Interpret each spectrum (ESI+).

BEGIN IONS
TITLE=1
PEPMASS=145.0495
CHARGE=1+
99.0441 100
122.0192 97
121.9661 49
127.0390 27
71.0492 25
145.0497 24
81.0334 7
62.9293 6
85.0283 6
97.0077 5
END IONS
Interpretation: Ion formula C6H9O4+; adduct and structure open. Estimated probability 1.00. It comes off at 12.6 min.
Assigned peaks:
- m/z 71.0492 C4H7O+ (C2H2O3 lost)
- m/z 81.0334 C5H5O+ (CH2O2 + H2O lost)
- m/z 85.0283 C4H5O2+ (C2H4O2 lost)
- m/z 99.0441 C5H7O2+ (CH2O2 lost)
- m/z 127.0390 C6H7O3+ (H2O lost)
- m/z 145.0497 precursor

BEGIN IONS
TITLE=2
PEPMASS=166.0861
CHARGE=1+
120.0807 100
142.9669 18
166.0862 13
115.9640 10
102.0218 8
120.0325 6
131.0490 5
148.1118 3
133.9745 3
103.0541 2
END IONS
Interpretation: Ion C9H12NO2+, likely [M+H]+ of C9H11NO2; structure open. Estimated probability 0.96. It comes off at 12.6 min.
Assigned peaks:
- m/z 120.0807 C8H10N+ (CH2O2 lost)
- m/z 131.0490 C9H7O+ (H2O + NH3 lost)
- m/z 166.0862 precursor
Structure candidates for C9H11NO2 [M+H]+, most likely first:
- Phenylalanine, NC(Cc1ccccc1)C(=O)O: 0.46
- not listed: 0.54

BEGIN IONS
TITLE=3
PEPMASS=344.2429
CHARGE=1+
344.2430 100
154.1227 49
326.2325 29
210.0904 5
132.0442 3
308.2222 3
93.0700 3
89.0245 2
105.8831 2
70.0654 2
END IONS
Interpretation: Ion C18H34NO5+, likely [M+H]+ of C18H33NO5; structure open. Estimated probability 0.95. It comes off at 12.5 min.
Assigned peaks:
- m/z 93.0700 C7H9+
- m/z 132.0442 C8H6NO+
- m/z 154.1227 C9H16NO+
- m/z 308.2222 C18H30NO3+ (2 H2O lost)
- m/z 326.2325 C18H32NO4+ (H2O lost)
- m/z 344.2430 precursor

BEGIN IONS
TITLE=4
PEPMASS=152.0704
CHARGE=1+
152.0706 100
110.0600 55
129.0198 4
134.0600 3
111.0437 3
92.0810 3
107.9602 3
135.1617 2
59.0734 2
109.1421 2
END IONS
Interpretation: Ion formula C8H10NO2+; adduct and structure open. Estimated probability 1.00. It comes off at 12.5 min.
Assigned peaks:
- m/z 110.0600 C6H8NO+ (C2H2O lost)
- m/z 111.0437 C6H7O2+ (C2H3N lost)
- m/z 134.0600 C8H8NO+ (H2O lost)
- m/z 152.0706 precursor

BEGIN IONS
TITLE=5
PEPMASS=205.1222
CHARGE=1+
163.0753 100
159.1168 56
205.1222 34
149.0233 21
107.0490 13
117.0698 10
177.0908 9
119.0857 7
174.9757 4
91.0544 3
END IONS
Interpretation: Ion formula C13H17O2+; adduct and structure open. Likely class: Phenylpropanoic acids. Estimated probability 1.00. It comes off at 12.4 min.
Assigned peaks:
- m/z 107.0490 C7H7O+ (C6H10O lost)
- m/z 117.0698 C9H9+ (C4H8O2 lost)
- m/z 119.0857 C9H11+ (C4H6O2 lost)
- m/z 159.1168 C12H15+ (CH2O2 lost)
- m/z 163.0753 C10H11O2+ (C3H6 lost)
- m/z 177.0908 C11H13O2+ (C2H4 lost)
- m/z 205.1222 precursor

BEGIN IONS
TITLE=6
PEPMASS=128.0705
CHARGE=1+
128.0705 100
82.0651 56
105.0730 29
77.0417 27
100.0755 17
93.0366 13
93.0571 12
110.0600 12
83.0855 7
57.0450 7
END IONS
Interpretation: Ion formula C6H10NO2+; adduct and structure open. Estimated probability 1.00. It comes off at 12.6 min.
Assigned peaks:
- m/z 82.0651 C5H8N+ (CH2O2 lost)
- m/z 93.0571 C6H7N+•
- m/z 100.0755 C5H10NO+ (CO lost)
- m/z 110.0600 C6H8NO+ (H2O lost)
- m/z 128.0705 precursor

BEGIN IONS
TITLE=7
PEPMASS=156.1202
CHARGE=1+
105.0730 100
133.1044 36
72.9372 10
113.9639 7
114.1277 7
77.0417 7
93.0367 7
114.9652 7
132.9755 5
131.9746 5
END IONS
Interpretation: Not annotated. It comes off at 12.6 min.

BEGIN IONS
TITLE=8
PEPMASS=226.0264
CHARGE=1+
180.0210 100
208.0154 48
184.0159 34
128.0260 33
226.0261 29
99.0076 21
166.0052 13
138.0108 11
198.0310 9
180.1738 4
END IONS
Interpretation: Ion formula C10H9ClNO3+; adduct and structure open. Estimated probability 0.99. It comes off at 12.6 min.
Assigned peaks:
- m/z 99.0076 C4H3O3+
- m/z 128.0260 C6H7ClN+ (C4H2O3 lost)
- m/z 138.0108 C7H5ClN+ (C3H4O3 lost)
- m/z 166.0052 C8H5ClNO+ (C2H4O2 lost)
- m/z 180.0210 C9H7ClNO+ (CH2O2 lost)
- m/z 184.0159 C8H7ClNO2+ (C2H2O lost)
- m/z 198.0310 C9H9ClNO2+ (CO lost)
- m/z 208.0154 C10H7ClNO2+ (H2O lost)
- m/z 226.0261 precursor

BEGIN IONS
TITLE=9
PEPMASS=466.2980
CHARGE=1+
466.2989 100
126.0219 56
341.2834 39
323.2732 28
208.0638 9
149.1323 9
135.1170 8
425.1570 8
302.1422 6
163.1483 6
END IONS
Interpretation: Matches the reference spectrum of Taurolithocholic acid. Formula C26H45NO5S, ion [M+H-H2O]+, structure CC(CCC(=O)NCCS(=O)(=O)O)C1CCC2C3CCC4CC(O)CCC4(C)C3CCC12C. No standard was run, so an isomer is possible. Compound class: Lipids and lipid-like molecules / Steroids and steroid derivatives. It comes off at 12.5 min.
Assigned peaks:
- m/z 126.0219 C2H8NO3S+
- m/z 135.1170 C10H15+
- m/z 149.1323 C11H17+
- m/z 163.1483 C12H19+
- m/z 208.0638 C7H14NO4S+ from *C(C)CCC(=O)NCCS(=O)(=O)O
- m/z 302.1422 C14H24NO4S+
- m/z 323.2732 C24H35+
- m/z 341.2834 C24H37O+
- m/z 466.2989 precursor

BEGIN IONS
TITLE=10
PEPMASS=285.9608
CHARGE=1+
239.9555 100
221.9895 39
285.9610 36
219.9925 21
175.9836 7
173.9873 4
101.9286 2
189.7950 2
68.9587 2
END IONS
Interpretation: No annotation. It comes off at 12.6 min.

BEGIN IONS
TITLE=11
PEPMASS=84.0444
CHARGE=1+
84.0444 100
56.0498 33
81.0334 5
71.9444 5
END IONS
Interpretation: Ion C4H6NO+, likely [M+H]+ of C4H5NO; structure open. Estimated probability 0.91. It comes off at 12.5 min.
Assigned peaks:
- m/z 56.0498 C3H6N+ (CO lost)
- m/z 84.0444 precursor
Structure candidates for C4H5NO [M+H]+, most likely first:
- 3-methylideneazetidin-2-one, C=C1CNC1=O: 0.06
- allyl isocyanate, C=CCN=C=O: 0.04
- not listed: 0.90

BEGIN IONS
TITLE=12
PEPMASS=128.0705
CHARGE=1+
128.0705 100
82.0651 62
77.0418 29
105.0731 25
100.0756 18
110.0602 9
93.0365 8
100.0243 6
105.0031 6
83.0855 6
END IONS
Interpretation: Ion formula C6H10NO2+; adduct and structure open. Estimated probability 1.00. It comes off at 12.5 min.
Assigned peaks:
- m/z 82.0651 C5H8N+ (CH2O2 lost)
- m/z 100.0756 C5H10NO+ (CO lost)
- m/z 110.0602 C6H8NO+ (H2O lost)
- m/z 128.0705 precursor

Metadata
Sample origin: Homo sapiens
Sample metadata: method: LC-MS/MS positive, data-dependent MS2 setting IE1; material: vaginal fluid
Data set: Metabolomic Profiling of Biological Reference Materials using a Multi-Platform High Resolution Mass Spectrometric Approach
Tags: Metabolomics, Biofluid
